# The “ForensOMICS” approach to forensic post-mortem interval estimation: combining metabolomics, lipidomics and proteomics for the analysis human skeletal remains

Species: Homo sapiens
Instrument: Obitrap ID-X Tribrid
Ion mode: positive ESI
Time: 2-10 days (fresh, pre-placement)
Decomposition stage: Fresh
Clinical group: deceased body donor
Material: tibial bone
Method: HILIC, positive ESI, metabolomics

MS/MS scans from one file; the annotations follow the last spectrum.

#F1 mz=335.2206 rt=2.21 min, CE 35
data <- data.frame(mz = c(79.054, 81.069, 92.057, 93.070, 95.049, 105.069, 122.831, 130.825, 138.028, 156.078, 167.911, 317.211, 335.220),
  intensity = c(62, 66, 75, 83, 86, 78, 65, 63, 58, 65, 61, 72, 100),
  ion = c("C6H7+", "C6H9+", NA, "C7H9+", "C6H7O+", "C8H9+", NA, NA, NA, NA, NA, NA, "C20H31O4+ (precursor)"))
#F2 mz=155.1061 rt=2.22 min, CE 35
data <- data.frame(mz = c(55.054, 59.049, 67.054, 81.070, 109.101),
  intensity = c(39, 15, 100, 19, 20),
  ion = c("C4H7+", "C3H7O+ (loss of C6H8O)", "C5H7+ (loss of C4H8O2)", "C6H9+ (loss of C3H6O2)", "C8H13+ (loss of CH2O2)"))
#F3 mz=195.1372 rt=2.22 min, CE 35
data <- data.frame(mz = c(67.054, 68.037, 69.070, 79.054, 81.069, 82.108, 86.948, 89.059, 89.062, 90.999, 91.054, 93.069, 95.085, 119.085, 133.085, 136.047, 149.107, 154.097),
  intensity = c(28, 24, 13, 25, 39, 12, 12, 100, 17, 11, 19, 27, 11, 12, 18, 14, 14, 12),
  ion = c("C5H7+", NA, "C5H9+", "C6H7+", "C6H9+", NA, NA, NA, NA, NA, "C7H7+", "C7H9+", "C7H11+", "C9H11+ (loss of C3H8O2)", NA, NA, NA, NA))
#F4 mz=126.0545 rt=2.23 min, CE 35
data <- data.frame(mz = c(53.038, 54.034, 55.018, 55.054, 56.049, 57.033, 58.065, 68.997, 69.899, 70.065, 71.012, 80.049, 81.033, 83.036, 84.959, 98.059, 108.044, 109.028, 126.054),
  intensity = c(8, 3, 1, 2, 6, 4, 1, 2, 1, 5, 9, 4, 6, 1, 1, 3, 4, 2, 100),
  ion = c("C4H5+ (loss of C2H3NO2)", "C3H4N+ (loss of C3H4O2)", "C3H3O+ (loss of C3H5NO)", "C4H7+ (loss of C2HNO2)", "C3H6N+ (loss of C3H2O2)", "C3H5O+ (loss of C3H3NO)", NA, "C3HO2+ (loss of C3H7N)", NA, "C4H8N+ (loss of C2O2)", "C3H3O2+ (loss of C3H5N)", "C5H6N+ (loss of CH2O2)", "C5H5O+ (loss of CH3NO)", NA, NA, "C5H8NO+ (loss of CO)", "C6H6NO+ (loss of H2O)", "C6H5O2+ (loss of NH3)", "C6H8NO2+ (precursor)"))
#F5 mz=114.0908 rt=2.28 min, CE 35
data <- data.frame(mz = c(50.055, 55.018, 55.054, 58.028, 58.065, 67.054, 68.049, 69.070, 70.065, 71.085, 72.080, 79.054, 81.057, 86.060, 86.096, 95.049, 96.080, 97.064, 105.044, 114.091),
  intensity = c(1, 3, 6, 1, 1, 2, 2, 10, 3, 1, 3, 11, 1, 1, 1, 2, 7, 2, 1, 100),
  ion = c(NA, "C3H3O+ (loss of C3H9N)", "C4H7+ (loss of C2H5NO)", "C2H4NO+ (loss of C4H8)", "C3H8N+ (loss of C3H4O)", "C5H7+ (loss of CH5NO)", "C4H6N+ (loss of C2H6O)", "C5H9+ (loss of CH3NO)", "C4H8N+ (loss of C2H4O)", "C5H11+ (loss of HNCO)", "C4H10N+ (loss of C2H2O)", "C6H7+ (loss of H2O + NH3)", NA, "C4H8NO+ (loss of C2H4)", "C5H12N+ (loss of CO)", NA, "C6H10N+ (loss of H2O)", "C6H9O+ (loss of NH3)", NA, "C6H12NO+ (precursor)"))
#F6 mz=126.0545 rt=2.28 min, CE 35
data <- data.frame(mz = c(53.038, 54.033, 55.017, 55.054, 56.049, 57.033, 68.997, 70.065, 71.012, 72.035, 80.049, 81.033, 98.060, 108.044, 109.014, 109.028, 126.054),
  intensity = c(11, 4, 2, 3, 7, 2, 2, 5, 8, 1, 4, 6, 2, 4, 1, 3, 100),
  ion = c("C4H5+ (loss of C2H3NO2)", "C3H4N+ (loss of C3H4O2)", "C3H3O+ (loss of C3H5NO)", "C4H7+ (loss of C2HNO2)", "C3H6N+ (loss of C3H2O2)", "C3H5O+ (loss of C3H3NO)", "C3HO2+ (loss of C3H7N)", "C4H8N+ (loss of C2O2)", "C3H3O2+ (loss of C3H5N)", NA, "C5H6N+ (loss of CH2O2)", "C5H5O+ (loss of CH3NO)", "C5H8NO+ (loss of CO)", "C6H6NO+ (loss of H2O)", NA, "C6H5O2+ (loss of NH3)", "C6H8NO2+ (precursor)"))
#F7 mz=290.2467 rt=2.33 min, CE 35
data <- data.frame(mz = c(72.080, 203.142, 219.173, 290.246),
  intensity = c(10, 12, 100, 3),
  ion = c("C4H10N+", "C14H19O+ (loss of C5H13N)", "C15H23O+ (loss of C4H9N)", "C19H32NO+ (precursor)"))
#F8 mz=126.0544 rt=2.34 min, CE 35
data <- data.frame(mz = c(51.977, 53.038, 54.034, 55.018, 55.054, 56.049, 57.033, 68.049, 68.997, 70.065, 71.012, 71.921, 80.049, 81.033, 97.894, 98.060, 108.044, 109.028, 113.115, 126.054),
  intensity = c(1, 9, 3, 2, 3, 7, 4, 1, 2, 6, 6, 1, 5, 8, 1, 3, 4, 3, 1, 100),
  ion = c(NA, "C4H5+ (loss of C2H3NO2)", "C3H4N+ (loss of C3H4O2)", "C3H3O+ (loss of C3H5NO)", "C4H7+ (loss of C2HNO2)", "C3H6N+ (loss of C3H2O2)", "C3H5O+ (loss of C3H3NO)", "C4H6N+ (loss of C2H2O2)", "C3HO2+ (loss of C3H7N)", "C4H8N+ (loss of C2O2)", "C3H3O2+ (loss of C3H5N)", NA, "C5H6N+ (loss of CH2O2)", "C5H5O+ (loss of CH3NO)", NA, "C5H8NO+ (loss of CO)", "C6H6NO+ (loss of H2O)", "C6H5O2+ (loss of NH3)", NA, "C6H8NO2+ (precursor)"))
#F9 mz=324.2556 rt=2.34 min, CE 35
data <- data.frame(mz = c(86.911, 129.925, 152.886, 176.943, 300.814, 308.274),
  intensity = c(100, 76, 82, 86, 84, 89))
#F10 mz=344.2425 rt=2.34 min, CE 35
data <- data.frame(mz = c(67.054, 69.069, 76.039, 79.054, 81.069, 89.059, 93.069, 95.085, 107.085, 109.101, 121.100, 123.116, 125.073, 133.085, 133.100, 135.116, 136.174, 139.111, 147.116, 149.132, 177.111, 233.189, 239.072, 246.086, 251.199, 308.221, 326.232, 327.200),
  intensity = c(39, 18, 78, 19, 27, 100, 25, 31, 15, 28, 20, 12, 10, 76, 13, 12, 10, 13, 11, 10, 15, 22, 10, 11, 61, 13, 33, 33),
  ion = c("C5H7+", "C5H9+", "C2H6NO2+", "C6H7+", "C6H9+", NA, "C7H9+", "C7H11+", "C8H11+", "C8H13+", "C9H13+", "C9H15+", NA, NA, "C10H13+", "C10H15+", NA, "C9H15O+", "C11H15+", "C11H17+", NA, "C16H25O+", NA, NA, "C16H27O2+ (loss of C2H7NO3)", "C18H30NO3+ (loss of 2 H2O)", "C18H32NO4+ (loss of H2O)", NA))
#F11 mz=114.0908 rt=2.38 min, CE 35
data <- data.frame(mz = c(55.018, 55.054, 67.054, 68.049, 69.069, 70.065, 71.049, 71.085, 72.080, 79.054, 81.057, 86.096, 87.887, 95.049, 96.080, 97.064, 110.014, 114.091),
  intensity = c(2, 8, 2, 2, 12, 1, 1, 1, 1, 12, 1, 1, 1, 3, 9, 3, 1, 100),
  ion = c("C3H3O+ (loss of C3H9N)", "C4H7+ (loss of C2H5NO)", "C5H7+ (loss of CH5NO)", "C4H6N+ (loss of C2H6O)", "C5H9+ (loss of CH3NO)", "C4H8N+ (loss of C2H4O)", "C4H7O+ (loss of C2H5N)", "C5H11+ (loss of HNCO)", "C4H10N+ (loss of C2H2O)", "C6H7+ (loss of H2O + NH3)", NA, "C5H12N+ (loss of CO)", NA, NA, "C6H10N+ (loss of H2O)", "C6H9O+ (loss of NH3)", NA, "C6H12NO+ (precursor)"))
#F12 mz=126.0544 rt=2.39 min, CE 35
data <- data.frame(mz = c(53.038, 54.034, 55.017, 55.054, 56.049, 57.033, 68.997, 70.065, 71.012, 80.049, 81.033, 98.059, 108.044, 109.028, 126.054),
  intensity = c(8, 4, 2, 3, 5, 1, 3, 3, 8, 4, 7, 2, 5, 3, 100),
  ion = c("C4H5+ (loss of C2H3NO2)", "C3H4N+ (loss of C3H4O2)", "C3H3O+ (loss of C3H5NO)", "C4H7+ (loss of C2HNO2)", "C3H6N+ (loss of C3H2O2)", "C3H5O+ (loss of C3H3NO)", "C3HO2+ (loss of C3H7N)", "C4H8N+ (loss of C2O2)", "C3H3O2+ (loss of C3H5N)", "C5H6N+ (loss of CH2O2)", "C5H5O+ (loss of CH3NO)", "C5H8NO+ (loss of CO)", "C6H6NO+ (loss of H2O)", "C6H5O2+ (loss of NH3)", "C6H8NO2+ (precursor)"))
#F13 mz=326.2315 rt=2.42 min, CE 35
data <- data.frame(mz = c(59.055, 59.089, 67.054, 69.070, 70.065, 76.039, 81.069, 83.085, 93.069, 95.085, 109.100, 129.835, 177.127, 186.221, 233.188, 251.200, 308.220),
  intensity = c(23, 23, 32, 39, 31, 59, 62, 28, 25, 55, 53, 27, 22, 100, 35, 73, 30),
  ion = c(NA, NA, "C5H7+", "C5H9+", "C4H8N+", "C2H6NO2+", "C6H9+", "C6H11+", "C7H9+", "C7H11+", "C8H13+", NA, "C12H17O+", "C12H28N+", "C16H25O+ (loss of C2H7NO3)", "C16H27O2+ (loss of C2H5NO2)", "C18H30NO3+ (loss of H2O)"))
#F14 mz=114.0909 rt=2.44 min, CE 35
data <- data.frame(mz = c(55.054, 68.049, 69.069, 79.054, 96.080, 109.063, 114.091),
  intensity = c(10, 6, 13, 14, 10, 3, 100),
  ion = c("C4H7+ (loss of C2H5NO)", "C4H6N+ (loss of C2H6O)", "C5H9+ (loss of CH3NO)", "C6H7+ (loss of H2O + NH3)", "C6H10N+ (loss of H2O)", NA, "C6H12NO+ (precursor)"))
#F15 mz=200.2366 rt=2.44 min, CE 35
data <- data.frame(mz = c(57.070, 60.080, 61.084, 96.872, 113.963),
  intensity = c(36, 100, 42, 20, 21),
  ion = c("C4H9+", "C3H10N+", NA, NA, NA))
#F16 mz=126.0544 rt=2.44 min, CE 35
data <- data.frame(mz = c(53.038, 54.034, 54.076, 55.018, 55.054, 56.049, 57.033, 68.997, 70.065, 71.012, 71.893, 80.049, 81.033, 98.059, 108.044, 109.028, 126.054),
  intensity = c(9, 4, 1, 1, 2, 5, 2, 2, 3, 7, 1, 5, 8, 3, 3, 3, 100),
  ion = c("C4H5+ (loss of C2H3NO2)", "C3H4N+ (loss of C3H4O2)", NA, "C3H3O+ (loss of C3H5NO)", "C4H7+ (loss of C2HNO2)", "C3H6N+ (loss of C3H2O2)", "C3H5O+ (loss of C3H3NO)", "C3HO2+ (loss of C3H7N)", "C4H8N+ (loss of C2O2)", "C3H3O2+ (loss of C3H5N)", NA, "C5H6N+ (loss of CH2O2)", "C5H5O+ (loss of CH3NO)", "C5H8NO+ (loss of CO)", "C6H6NO+ (loss of H2O)", "C6H5O2+ (loss of NH3)", "C6H8NO2+ (precursor)"))
#F17 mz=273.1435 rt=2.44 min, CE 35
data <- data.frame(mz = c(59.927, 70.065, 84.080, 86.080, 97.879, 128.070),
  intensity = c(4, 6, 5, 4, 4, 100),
  ion = c(NA, "C4H8N+", "C5H10N+", NA, NA, "C6H10NO2+"))
#F18 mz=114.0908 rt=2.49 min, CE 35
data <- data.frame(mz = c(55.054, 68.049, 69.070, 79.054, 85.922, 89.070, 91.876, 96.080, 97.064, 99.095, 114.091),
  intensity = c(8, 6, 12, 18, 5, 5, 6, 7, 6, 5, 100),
  ion = c("C4H7+ (loss of C2H5NO)", "C4H6N+ (loss of C2H6O)", "C5H9+ (loss of CH3NO)", "C6H7+ (loss of H2O + NH3)", NA, NA, NA, "C6H10N+ (loss of H2O)", "C6H9O+ (loss of NH3)", NA, "C6H12NO+ (precursor)"))
#F19 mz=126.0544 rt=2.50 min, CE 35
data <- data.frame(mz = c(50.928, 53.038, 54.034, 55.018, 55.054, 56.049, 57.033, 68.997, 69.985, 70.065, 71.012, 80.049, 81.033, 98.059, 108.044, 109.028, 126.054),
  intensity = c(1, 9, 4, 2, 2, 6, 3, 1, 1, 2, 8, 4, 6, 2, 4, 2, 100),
  ion = c(NA, "C4H5+ (loss of C2H3NO2)", "C3H4N+ (loss of C3H4O2)", "C3H3O+ (loss of C3H5NO)", "C4H7+ (loss of C2HNO2)", "C3H6N+ (loss of C3H2O2)", "C3H5O+ (loss of C3H3NO)", "C3HO2+ (loss of C3H7N)", NA, "C4H8N+ (loss of C2O2)", "C3H3O2+ (loss of C3H5N)", "C5H6N+ (loss of CH2O2)", "C5H5O+ (loss of CH3NO)", "C5H8NO+ (loss of CO)", "C6H6NO+ (loss of H2O)", "C6H5O2+ (loss of NH3)", "C6H8NO2+ (precursor)"))
#F20 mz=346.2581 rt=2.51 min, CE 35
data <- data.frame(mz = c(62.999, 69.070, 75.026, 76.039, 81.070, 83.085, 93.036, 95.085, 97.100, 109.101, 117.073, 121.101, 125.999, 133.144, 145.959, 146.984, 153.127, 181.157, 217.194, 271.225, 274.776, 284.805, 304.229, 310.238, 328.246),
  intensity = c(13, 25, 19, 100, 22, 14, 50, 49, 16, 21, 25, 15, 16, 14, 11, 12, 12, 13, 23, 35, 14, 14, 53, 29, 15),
  ion = c(NA, "C5H9+", NA, "C2H6NO2+", "C6H9+", "C6H11+", NA, "C7H11+", "C7H13+", "C8H13+", NA, "C9H13+", NA, NA, NA, NA, "C10H17O+", "C12H21O+", "C16H25+", "C16H31O3+ (loss of C2H5NO2)", NA, NA, NA, NA, "C18H34NO4+ (loss of H2O)"))
#F21 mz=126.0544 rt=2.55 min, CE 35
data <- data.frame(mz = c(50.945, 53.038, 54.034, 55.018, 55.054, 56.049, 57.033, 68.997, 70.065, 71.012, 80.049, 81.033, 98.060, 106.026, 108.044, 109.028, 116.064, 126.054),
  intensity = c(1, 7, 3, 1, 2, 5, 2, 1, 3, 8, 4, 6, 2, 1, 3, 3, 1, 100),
  ion = c(NA, "C4H5+ (loss of C2H3NO2)", "C3H4N+ (loss of C3H4O2)", "C3H3O+ (loss of C3H5NO)", "C4H7+ (loss of C2HNO2)", "C3H6N+ (loss of C3H2O2)", "C3H5O+ (loss of C3H3NO)", "C3HO2+ (loss of C3H7N)", "C4H8N+ (loss of C2O2)", "C3H3O2+ (loss of C3H5N)", "C5H6N+ (loss of CH2O2)", "C5H5O+ (loss of CH3NO)", "C5H8NO+ (loss of CO)", NA, "C6H6NO+ (loss of H2O)", "C6H5O2+ (loss of NH3)", NA, "C6H8NO2+ (precursor)"))
#F22 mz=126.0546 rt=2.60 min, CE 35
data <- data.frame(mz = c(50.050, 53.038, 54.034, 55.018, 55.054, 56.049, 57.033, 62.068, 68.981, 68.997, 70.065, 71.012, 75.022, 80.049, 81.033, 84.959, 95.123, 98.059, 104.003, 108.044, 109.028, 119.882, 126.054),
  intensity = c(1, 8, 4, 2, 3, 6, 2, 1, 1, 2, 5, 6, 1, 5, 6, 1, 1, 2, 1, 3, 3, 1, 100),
  ion = c(NA, "C4H5+ (loss of C2H3NO2)", "C3H4N+ (loss of C3H4O2)", "C3H3O+ (loss of C3H5NO)", "C4H7+ (loss of C2HNO2)", "C3H6N+ (loss of C3H2O2)", "C3H5O+ (loss of C3H3NO)", NA, NA, "C3HO2+ (loss of C3H7N)", "C4H8N+ (loss of C2O2)", "C3H3O2+ (loss of C3H5N)", NA, "C5H6N+ (loss of CH2O2)", "C5H5O+ (loss of CH3NO)", NA, NA, "C5H8NO+ (loss of CO)", NA, "C6H6NO+ (loss of H2O)", "C6H5O2+ (loss of NH3)", NA, "C6H8NO2+ (precursor)"))

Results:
F1 (335.2206): The ion is C20H31O4+.
F2 (155.1061): The ion is C9H15O2+.
F3 (195.1372): The ion is C12H19O2+.
F4 (126.0545): Ion C6H8NO2+, likely [M+H]+ of C6H7NO2; structure open. (p = 0.99).
Structure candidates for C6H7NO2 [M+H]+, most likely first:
2-methyl-4H-1,4-oxazepin-5-one, CC1=CNC(=O)C=CO1: 6%
Cc1occc(=O)c1N (in silico): 4%
Cc1c(N)occc1=O (in silico): 3%
other: 87%
F5 (114.0908): The ion is C6H12NO+. (p = 1.00)
F6 (126.0545): Ion C6H8NO2+, likely [M+H]+ of C6H7NO2; structure open. (p = 0.99).
Structure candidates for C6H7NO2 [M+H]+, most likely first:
2-methyl-4H-1,4-oxazepin-5-one, CC1=CNC(=O)C=CO1: 6%
Cc1occc(=O)c1N (in silico): 4%
Cc1c(N)occc1=O (in silico): 3%
other: 87%
F7 (290.2467): The ion is C19H32NO+.
F8 (126.0544): Ion C6H8NO2+, likely [M+H]+ of C6H7NO2; structure open. (p = 0.99).
Structure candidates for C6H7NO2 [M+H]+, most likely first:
2-methyl-4H-1,4-oxazepin-5-one, CC1=CNC(=O)C=CO1: 6%
Cc1occc(=O)c1N (in silico): 4%
Cc1c(N)occc1=O (in silico): 3%
other: 87%
F9 (324.2556): Not annotated.
F10 (344.2425): Ion C18H34NO5+, likely [M+H]+ of C18H33NO5; structure open. (p = 0.84).
Structure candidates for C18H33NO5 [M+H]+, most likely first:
O=C(O)CNC(=O)CCCCCCCCC(=O)CCCCCCO (in silico): 18%
other: 82%
F11 (114.0908): The ion is C6H12NO+.
F12 (126.0544): Ion C6H8NO2+, likely [M+H]+ of C6H7NO2; structure open.
Structure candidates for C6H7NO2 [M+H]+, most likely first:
2-methyl-4H-1,4-oxazepin-5-one, CC1=CNC(=O)C=CO1: 6%
Cc1occc(=O)c1N (in silico): 4%
Cc1c(N)occc1=O (in silico): 3%
other: 87%
F13 (326.2315): The ion is C18H32NO4+. Likely class: Carboxylic acids and derivatives.
F14 (114.0909): The ion is C6H12NO+.
F15 (200.2366): The ion is C13H30N+. Likely class: Organonitrogen compounds.
F16 (126.0544): Ion C6H8NO2+, likely [M+H]+ of C6H7NO2; structure open. (p = 0.99).
Structure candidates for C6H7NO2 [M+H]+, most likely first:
2-methyl-4H-1,4-oxazepin-5-one, CC1=CNC(=O)C=CO1: 6%
Cc1occc(=O)c1N (in silico): 4%
Cc1c(N)occc1=O (in silico): 3%
other: 87%
F17 (273.1435): Ion C12H21N2O5+, likely [M+H]+ of C12H20N2O5; structure open. (p = 0.96).
Structure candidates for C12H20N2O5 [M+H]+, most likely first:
COC(=O)N1CCCC1C(=O)NC(C(=O)O)C(C)C (in silico): 22%
other: 78%
F18 (114.0908): The ion is C6H12NO+. (p = 1.00)
F19 (126.0544): The ion is C6H8NO2+.
F20 (346.2581): The ion is C18H36NO5+.
F21 (126.0544): The ion is C6H8NO2+. (p = 1.00)
F22 (126.0546): The ion is C6H8NO2+.
